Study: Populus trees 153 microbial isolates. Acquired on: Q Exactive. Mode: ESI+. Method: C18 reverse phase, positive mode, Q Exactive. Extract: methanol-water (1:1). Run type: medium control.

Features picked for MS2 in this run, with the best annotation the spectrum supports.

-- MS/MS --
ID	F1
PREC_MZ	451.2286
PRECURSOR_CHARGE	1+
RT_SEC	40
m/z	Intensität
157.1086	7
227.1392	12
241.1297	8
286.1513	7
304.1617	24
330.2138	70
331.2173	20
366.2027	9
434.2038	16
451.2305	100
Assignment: Likely formula C20H30N6O6 ([M+H]+, ion C20H31N6O6+).
Ranked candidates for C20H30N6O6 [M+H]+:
  Arg-Glu-Phe, NC(N)=NCCCC(N)C(=O)NC(CCC(=O)O)C(=O)NC(Cc1ccccc1)C(=O)O, p=0.49
  something else, p=0.51
Peaks:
  451.2305: C20H31N6O6+ (precursor)
  434.2038: C20H28N5O6+ (loss of NH3)
  366.2027: C18H28N3O5+ (loss of C2H3N3O)
  330.2138: C14H28N5O4+
  304.1617: C11H22N5O5+
  286.1513: C11H20N5O4+
  241.1297: C10H17N4O3+
  227.1392: C11H19N2O3+
  157.1086: C6H13N4O+

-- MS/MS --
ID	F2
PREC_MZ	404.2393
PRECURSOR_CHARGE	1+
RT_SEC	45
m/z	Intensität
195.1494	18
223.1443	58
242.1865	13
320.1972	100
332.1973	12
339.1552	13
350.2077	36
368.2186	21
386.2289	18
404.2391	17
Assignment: Likely formula C18H33N3O7 ([M+H]+, ion C18H34N3O7+).
Peaks:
  404.2391: C18H34N3O7+ (precursor)
  386.2289: C18H32N3O6+ (loss of H2O)
  368.2186: C18H30N3O5+ (loss of 2 H2O)
  350.2077: C18H28N3O4+ (loss of 3 H2O)
  332.1973: C18H26N3O3+ (loss of H8O4)
  320.1972: C17H26N3O3+ (loss of CH8O4)
  242.1865: C12H24N3O2+
  223.1443: C12H19N2O2+
  195.1494: C11H19N2O+

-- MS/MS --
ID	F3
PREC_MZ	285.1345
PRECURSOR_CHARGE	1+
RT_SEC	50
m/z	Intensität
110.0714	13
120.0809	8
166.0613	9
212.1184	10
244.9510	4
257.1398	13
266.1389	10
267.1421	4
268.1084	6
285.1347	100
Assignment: Best ion formula, uncertain: C15H17N4O2+.
Ranked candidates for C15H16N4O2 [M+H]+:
  CYCLO(-HIS-PHE), O=C1NC(Cc2cnc[nH]2)C(=O)NC1Cc1ccccc1, p=0.34
  something else, p=0.66
Peaks:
  285.1347: C15H17N4O2+ (precursor)
  268.1084: C15H14N3O2+ (loss of NH3)
  257.1398: C14H17N4O+ (loss of CO)
  212.1184: C13H14N3+ (loss of C2H3NO2)
  166.0613: C7H8N3O2+
  110.0714: C5H8N3+

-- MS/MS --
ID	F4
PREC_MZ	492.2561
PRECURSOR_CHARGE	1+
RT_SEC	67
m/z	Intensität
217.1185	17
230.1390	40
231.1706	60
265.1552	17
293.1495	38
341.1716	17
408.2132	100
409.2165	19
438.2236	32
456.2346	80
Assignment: Likely formula C21H37N3O10 ([M+H]+, ion C21H38N3O10+).
Peaks:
  456.2346: C21H34N3O8+ (loss of 2 H2O)
  438.2236: C21H32N3O7+ (loss of 3 H2O)
  408.2132: C20H30N3O6+ (loss of CH8O4)
  341.1716: C16H25N2O6+
  265.1552: C14H21N2O3+
  231.1706: C11H23N2O3+
  230.1390: C11H20NO4+
  217.1185: C9H17N2O4+

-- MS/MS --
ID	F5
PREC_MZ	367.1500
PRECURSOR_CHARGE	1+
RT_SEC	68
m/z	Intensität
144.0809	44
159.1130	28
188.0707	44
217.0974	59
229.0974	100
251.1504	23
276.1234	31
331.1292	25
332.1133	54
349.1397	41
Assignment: Likely formula C17H22N2O7 ([M+H]+, ion C17H23N2O7+).
Peaks:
  349.1397: C17H21N2O6+ (loss of H2O)
  332.1133: C17H18NO6+ (loss of H2O + NH3)
  331.1292: C17H19N2O5+ (loss of 2 H2O)
  276.1234: C15H18NO4+ (loss of C2H5NO3)
  229.0974: C13H13N2O2+
  217.0974: C12H13N2O2+
  188.0707: C11H10NO2+
  159.1130: C7H15N2O2+
  144.0809: C10H10N+

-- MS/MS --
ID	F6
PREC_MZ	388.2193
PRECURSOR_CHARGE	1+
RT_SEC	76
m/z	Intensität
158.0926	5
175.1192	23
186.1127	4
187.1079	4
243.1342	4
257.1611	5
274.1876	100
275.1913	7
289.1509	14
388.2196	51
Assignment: Likely formula C16H29N5O6 ([M+H]+, ion C16H30N5O6+).
Peaks:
  388.2196: C16H30N5O6+ (precursor)
  289.1509: C11H21N4O5+ (loss of C5H9NO)
  274.1876: C11H24N5O3+
  257.1611: C11H21N4O3+
  243.1342: C11H19N2O4+
  187.1079: C8H15N2O3+
  186.1127: C9H16NO3+
  175.1192: C6H15N4O2+
  158.0926: C6H12N3O2+

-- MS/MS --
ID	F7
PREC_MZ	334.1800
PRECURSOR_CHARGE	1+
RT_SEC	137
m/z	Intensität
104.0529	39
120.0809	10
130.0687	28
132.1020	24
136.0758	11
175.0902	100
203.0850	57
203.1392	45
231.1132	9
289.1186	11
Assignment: Likely formula C14H27N3O4S ([M+H]+, ion C14H28N3O4S+). Likely class: Carboxylic acids and derivatives.
Ranked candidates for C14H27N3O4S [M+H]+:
  Met-Ala-Leu, CSCCC(N)C(=O)NC(C)C(=O)NC(CC(C)C)C(=O)O, p=0.19
  Met-Ala-Ile, CCC(C)C(NC(=O)C(C)NC(=O)C(N)CCSC)C(=O)O, p=0.03
  something else, p=0.78
Peaks:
  203.1392: C9H19N2O3+
  203.0850: C8H15N2O2S+
  175.0902: C7H15N2OS+
  136.0758: C8H10NO+
  132.1020: C6H14NO2+
  130.0687: C6H12NS+
  104.0529: C4H10NS+

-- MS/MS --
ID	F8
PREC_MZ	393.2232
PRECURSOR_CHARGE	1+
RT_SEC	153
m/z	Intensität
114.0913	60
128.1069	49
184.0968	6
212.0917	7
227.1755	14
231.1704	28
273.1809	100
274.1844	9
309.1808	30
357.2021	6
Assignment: Best ion formula, uncertain: C17H33N2O8+.
Peaks:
  357.2021: C17H29N2O6+ (loss of 2 H2O)
  309.1808: C16H25N2O4+ (loss of CH8O4)
  273.1809: C13H25N2O4+
  231.1704: C11H23N2O3+
  227.1755: C12H23N2O2+
  212.0917: C10H14NO4+
  184.0968: C9H14NO3+
  128.1069: C7H14NO+
  114.0913: C6H12NO+

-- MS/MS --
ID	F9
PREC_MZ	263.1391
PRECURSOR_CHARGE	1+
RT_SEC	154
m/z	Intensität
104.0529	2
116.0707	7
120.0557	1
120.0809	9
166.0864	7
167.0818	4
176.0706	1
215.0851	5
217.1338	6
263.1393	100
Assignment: The ion is C14H19N2O3+.
Peaks:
  263.1393: C14H19N2O3+ (precursor)
  217.1338: C13H17N2O+ (loss of CH2O2)
  176.0706: C10H10NO2+ (loss of C4H9NO)
  167.0818: C8H11N2O2+ (loss of C6H8O)
  166.0864: C9H12NO2+ (loss of C5H7NO)
  116.0707: C5H10NO2+

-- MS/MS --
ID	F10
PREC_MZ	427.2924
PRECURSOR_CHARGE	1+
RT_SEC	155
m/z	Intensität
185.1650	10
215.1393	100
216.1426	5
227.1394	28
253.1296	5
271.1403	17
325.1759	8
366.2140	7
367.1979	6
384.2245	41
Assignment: Likely formula C21H38N4O5 ([M+H]+, ion C21H39N4O5+).
Peaks:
  325.1759: C16H25N2O5+
  271.1403: C11H19N4O4+
  253.1296: C11H17N4O3+
  227.1394: C11H19N2O3+
  215.1393: C10H19N2O3+
  185.1650: C10H21N2O+

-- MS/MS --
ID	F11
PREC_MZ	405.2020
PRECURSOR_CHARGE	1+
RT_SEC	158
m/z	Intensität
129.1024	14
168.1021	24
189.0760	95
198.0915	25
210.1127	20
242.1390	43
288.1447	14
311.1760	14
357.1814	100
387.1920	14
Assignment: Best ion formula, uncertain: C21H29N2O6+.
Peaks:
  387.1920: C21H27N2O5+ (loss of H2O)
  357.1814: C20H25N2O4+ (loss of CH4O2)
  311.1760: C19H23N2O2+ (loss of C2H6O4)
  288.1447: C13H22NO6+
  242.1390: C12H20NO4+
  210.1127: C11H16NO3+
  198.0915: C13H12NO+
  189.0760: C8H13O5+
  168.1021: C9H14NO2+

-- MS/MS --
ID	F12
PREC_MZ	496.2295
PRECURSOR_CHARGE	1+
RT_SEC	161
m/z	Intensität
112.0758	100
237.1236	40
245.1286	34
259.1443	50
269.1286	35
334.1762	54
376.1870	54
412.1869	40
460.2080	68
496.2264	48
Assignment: Likely formula C23H33N3O9 ([M+H]+, ion C23H34N3O9+).
Peaks:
  496.2264: C23H34N3O9+ (precursor)
  460.2080: C23H30N3O7+ (loss of 2 H2O)
  412.1869: C22H26N3O5+ (loss of CH8O4)
  376.1870: C19H26N3O5+
  334.1762: C17H24N3O4+
  269.1286: C16H17N2O2+
  259.1443: C15H19N2O2+
  245.1286: C14H17N2O2+
  237.1236: C12H17N2O3+
  112.0758: C6H10NO+
